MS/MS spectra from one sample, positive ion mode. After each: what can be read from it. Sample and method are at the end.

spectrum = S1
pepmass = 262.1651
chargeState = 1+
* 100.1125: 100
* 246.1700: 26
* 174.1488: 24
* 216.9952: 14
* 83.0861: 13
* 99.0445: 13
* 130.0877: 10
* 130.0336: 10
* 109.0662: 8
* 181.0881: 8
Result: Ion formula C12H24NO5+; adduct and structure open. Estimated probability 0.90. RT 0.7 min.
Assigned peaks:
  83.0861 C6H11+
  99.0445 C5H7O2+
  100.1125 C6H14N+
  174.1488 C9H20NO2+ (C3H4O3 lost)

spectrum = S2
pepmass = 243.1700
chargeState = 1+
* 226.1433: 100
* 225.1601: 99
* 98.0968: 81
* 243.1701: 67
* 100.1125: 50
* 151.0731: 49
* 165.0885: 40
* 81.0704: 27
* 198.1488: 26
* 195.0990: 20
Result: Likely formula C12H22N2O3 ([M+H]+, ion C12H23N2O3+). Estimated probability 0.84. RT 0.7 min.
Assigned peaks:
  81.0704 C6H9+
  98.0968 C6H12N+
  100.1125 C6H14N+
  198.1488 C11H20NO2+ (CH3NO lost)
  225.1601 C12H21N2O2+ (H2O lost)
  226.1433 C12H20NO3+ (NH3 lost)
  243.1701 C12H23N2O3+ (precursor)

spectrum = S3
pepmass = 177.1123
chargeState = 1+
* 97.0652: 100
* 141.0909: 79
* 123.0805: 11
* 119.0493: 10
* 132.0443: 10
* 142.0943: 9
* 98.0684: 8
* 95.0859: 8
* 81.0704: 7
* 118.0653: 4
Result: Likely formula C8H16O4 ([M+H]+, ion C8H17O4+). Estimated probability 0.97. RT 0.7 min.
Possible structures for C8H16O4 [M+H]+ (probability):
  CC(O)C1(O)CCC(O)OC1C (in silico) (18%)
  2,3-Dihydropyrenophorolic acid, CC(O)CCC(O)CCC(=O)O (4%)
  other (78%)
Assigned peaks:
  81.0704 C6H9+ (C2H8O4 lost)
  95.0859 C7H11+ (CH6O4 lost)
  97.0652 C6H9O+ (C2H8O3 lost)
  123.0805 C8H11O+ (3 H2O lost)
  141.0909 C8H13O2+ (2 H2O lost)

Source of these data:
Study organism: Bike
Acquired on: Q Exactive
Study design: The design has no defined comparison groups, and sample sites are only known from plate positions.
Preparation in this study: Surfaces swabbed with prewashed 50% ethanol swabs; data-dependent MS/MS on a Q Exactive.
Extract: 50% ethanol swab
Material: swab of bike, helmet or lock surface
Setting: bike and helmet surfaces
Dataset: Wide MS Course Human Habitat Group 1
Repository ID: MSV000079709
